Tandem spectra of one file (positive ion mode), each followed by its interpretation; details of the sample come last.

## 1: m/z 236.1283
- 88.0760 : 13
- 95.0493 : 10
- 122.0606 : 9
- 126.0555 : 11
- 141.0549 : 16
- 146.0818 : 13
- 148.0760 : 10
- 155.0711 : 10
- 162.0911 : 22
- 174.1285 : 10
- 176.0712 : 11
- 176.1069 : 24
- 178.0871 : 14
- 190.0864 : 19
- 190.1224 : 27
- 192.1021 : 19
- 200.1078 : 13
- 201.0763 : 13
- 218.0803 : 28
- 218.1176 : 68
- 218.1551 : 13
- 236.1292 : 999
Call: The ion is C13H18NO3+. Eluted at 1.2 min.

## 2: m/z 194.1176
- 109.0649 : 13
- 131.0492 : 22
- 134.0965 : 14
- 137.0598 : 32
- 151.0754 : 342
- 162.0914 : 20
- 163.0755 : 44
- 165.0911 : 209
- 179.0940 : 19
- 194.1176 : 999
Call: Fragment formulas: 165.0911 C10H13O2+, 151.0754 C9H11O2+. The ion is C11H16NO2+. Likely class: Tetrahydroisoquinolines. Eluted at 1.3 min.

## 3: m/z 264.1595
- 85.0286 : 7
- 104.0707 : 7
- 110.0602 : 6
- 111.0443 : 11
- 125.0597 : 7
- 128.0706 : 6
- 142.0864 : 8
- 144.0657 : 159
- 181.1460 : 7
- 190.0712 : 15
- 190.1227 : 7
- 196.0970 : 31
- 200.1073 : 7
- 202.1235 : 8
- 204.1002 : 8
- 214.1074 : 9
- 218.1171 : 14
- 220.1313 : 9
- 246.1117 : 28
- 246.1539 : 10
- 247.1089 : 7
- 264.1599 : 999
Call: The ion is C15H22NO3+. Eluted at 1.2 min.

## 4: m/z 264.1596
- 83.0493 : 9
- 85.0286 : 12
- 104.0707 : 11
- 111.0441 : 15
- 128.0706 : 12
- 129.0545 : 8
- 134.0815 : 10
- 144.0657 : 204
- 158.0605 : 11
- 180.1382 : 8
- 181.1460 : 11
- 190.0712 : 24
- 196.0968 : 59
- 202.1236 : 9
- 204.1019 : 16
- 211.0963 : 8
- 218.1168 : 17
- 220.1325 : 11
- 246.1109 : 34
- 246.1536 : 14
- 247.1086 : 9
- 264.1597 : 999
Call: The ion is C15H22NO3+. Eluted at 1.1 min.

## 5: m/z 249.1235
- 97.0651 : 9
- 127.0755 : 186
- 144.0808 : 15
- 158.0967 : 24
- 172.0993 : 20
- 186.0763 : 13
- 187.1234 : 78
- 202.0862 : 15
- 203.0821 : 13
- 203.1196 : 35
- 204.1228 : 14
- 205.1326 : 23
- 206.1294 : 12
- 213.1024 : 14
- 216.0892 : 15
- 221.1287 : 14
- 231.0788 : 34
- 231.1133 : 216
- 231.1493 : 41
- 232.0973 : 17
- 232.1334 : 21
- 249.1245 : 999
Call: Fragment formulas: 231.1133 C13H15N2O2+, 127.0755 C7H11O2+. The ion is C13H17N2O3+. Eluted at 1.2 min.

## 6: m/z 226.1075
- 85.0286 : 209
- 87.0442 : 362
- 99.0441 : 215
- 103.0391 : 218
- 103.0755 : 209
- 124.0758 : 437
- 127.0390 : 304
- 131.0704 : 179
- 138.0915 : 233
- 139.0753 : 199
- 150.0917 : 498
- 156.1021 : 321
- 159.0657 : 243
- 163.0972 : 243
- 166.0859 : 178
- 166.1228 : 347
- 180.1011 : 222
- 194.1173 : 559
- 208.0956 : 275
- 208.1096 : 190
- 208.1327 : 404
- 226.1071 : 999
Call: Precursor ion composition C11H16NO4+; no structure assigned. Eluted at 1.1 min.

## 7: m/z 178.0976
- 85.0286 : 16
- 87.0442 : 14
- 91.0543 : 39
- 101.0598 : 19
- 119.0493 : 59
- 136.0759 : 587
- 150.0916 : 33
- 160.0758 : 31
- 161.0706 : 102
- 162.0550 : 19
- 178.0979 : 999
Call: Peaks explained: 161.0706 C9H9N2O+, 136.0759 C8H10NO+, 119.0493 C8H7O+, 91.0543 C7H7+. The ion is C9H12N3O+. Eluted at 1.3 min.

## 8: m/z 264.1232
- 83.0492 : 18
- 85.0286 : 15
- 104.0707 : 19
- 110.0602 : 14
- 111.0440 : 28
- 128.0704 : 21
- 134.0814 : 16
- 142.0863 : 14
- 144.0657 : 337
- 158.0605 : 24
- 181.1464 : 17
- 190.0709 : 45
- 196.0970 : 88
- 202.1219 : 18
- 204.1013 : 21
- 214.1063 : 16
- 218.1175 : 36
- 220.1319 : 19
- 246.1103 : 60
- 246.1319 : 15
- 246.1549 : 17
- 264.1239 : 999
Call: The ion is C14H18NO4+. Eluted at 1.1 min.

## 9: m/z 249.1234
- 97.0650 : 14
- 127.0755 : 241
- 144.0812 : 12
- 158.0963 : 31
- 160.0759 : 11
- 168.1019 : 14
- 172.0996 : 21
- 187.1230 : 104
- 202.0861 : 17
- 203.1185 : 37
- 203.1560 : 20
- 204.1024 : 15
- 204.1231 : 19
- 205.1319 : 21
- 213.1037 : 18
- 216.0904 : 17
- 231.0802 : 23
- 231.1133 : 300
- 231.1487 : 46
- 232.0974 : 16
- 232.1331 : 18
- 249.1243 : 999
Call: Fragment formulas: 231.1133 C13H15N2O2+, 203.1185 C12H15N2O+, 202.0861 C12H12NO2+, 187.1230 C12H15N2+, 158.0963 C11H12N+, 127.0755 C7H11O2+. Ion C13H17N2O3+, likely [M+H]+ of C13H16N2O3; structure open. Eluted at 1.1 min.

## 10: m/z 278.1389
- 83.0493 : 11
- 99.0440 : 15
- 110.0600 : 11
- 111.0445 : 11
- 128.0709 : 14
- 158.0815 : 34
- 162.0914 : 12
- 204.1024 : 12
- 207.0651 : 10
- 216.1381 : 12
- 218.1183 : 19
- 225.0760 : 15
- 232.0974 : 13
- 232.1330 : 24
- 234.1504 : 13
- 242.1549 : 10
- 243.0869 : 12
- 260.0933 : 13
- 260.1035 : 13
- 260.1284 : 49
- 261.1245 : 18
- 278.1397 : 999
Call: Peaks explained: 260.1284 C15H18NO3+, 232.1330 C14H18NO2+, 218.1183 C13H16NO2+, 158.0815 C7H12NO3+. The ion is C15H20NO4+. Eluted at 1.2 min.

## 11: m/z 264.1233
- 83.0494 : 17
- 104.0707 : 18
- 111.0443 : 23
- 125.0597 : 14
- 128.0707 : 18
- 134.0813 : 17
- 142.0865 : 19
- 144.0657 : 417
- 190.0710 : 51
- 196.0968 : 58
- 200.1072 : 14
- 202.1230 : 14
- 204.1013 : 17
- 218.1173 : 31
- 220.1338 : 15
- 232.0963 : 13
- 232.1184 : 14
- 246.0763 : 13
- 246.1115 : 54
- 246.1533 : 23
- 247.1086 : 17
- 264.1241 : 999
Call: Peaks explained: 218.1173 C13H16NO2+, 196.0968 C10H14NO3+, 144.0657 C6H10NO3+, 111.0443 C6H7O2+. Ion C14H18NO4+, likely [M+H]+ of C14H17NO4; structure open. Eluted at 1.2 min.
Structure candidates for C14H17NO4 [M+H]+, most likely first: 2-morpholin-4-yl-4-oxo-4-phenylbutanoic acid, O=C(CC(C(=O)O)N1CCOCC1)c1ccccc1 (0.31) | not listed (0.69)

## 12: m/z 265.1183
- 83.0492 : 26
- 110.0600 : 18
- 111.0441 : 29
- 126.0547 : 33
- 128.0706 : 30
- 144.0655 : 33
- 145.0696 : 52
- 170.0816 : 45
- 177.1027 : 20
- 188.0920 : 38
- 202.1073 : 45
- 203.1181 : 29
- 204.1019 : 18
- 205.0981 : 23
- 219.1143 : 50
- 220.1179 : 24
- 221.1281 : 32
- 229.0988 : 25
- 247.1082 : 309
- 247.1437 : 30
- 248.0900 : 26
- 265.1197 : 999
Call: The ion is C13H17N2O4+. Eluted at 1.3 min.

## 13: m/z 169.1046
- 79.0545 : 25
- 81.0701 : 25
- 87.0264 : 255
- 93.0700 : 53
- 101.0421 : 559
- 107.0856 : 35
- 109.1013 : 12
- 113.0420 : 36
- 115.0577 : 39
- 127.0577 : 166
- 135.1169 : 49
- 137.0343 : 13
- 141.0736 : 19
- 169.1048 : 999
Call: Peaks explained: 135.1169 C10H15+, 127.0577 C7H11S+, 115.0577 C6H11S+, 101.0421 C5H9S+, 93.0700 C7H9+, 87.0264 C4H7S+. The ion is C10H17S+. Eluted at 1.1 min.

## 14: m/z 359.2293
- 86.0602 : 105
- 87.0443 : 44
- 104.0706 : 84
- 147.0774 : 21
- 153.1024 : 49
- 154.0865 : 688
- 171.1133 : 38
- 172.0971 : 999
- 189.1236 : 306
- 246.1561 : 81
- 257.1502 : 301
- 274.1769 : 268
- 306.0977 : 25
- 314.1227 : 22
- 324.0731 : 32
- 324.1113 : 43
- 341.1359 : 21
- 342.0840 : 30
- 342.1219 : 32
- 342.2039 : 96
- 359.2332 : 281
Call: Ion C16H31N4O5+, likely [M+H]+ of C16H30N4O5; structure open. Likely class: Carboxylic acids and derivatives. Eluted at 1.2 min.
Structure candidates for C16H30N4O5 [M+H]+, most likely first: NCCCC(=O)NCCCC(=O)NCCCC(=O)NCCCC(=O)O (0.47) | not listed (0.53)

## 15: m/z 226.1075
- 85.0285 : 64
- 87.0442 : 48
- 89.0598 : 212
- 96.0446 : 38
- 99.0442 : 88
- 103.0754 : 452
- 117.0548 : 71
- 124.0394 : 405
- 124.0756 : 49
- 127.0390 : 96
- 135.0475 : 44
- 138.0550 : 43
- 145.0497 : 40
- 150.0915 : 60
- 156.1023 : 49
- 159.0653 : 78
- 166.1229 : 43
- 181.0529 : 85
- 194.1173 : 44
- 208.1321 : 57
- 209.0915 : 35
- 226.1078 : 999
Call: Peaks explained: 124.0394 C6H6NO2+, 103.0754 C5H11O2+, 89.0598 C4H9O2+. The ion is C11H16NO4+. Eluted at 1.1 min.

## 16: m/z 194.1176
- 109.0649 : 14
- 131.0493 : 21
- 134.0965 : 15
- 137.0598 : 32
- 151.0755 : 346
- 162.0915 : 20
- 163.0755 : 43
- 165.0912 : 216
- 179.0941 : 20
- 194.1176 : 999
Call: The ion is C11H16NO2+. Likely class: Tetrahydroisoquinolines. Eluted at 1.2 min.

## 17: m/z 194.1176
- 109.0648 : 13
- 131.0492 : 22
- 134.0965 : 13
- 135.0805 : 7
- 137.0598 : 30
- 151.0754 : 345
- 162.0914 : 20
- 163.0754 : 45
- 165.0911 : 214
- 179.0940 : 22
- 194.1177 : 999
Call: The ion is C11H16NO2+. Likely class: Tetrahydroisoquinolines. Eluted at 1.1 min.

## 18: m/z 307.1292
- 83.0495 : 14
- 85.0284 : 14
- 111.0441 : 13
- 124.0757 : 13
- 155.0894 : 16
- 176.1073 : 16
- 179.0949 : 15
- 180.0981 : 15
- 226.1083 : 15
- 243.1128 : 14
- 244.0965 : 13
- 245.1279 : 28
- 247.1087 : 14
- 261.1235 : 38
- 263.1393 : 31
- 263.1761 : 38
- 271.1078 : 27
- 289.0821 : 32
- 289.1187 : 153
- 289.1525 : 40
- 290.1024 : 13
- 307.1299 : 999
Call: The ion is C15H19N2O5+. Eluted at 1.3 min.

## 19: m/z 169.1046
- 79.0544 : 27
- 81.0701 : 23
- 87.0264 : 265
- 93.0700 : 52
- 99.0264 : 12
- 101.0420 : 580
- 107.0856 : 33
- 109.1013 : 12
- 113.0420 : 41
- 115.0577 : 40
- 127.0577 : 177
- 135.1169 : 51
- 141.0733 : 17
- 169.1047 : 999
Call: The ion is C10H17S+. Eluted at 1.2 min.

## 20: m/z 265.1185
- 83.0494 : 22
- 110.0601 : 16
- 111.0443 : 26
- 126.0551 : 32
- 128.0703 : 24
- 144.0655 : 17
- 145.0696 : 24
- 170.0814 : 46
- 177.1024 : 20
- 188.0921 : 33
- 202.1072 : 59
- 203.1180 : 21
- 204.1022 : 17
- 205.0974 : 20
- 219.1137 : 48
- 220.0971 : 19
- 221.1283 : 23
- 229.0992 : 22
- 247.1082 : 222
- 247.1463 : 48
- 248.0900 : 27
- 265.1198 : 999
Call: The ion is C13H17N2O4+. Eluted at 1.1 min.

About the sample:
Source given for the study: Ocean Environmental Samples
MS platform: Q Exactive
Run details: method: Q Exactive
Data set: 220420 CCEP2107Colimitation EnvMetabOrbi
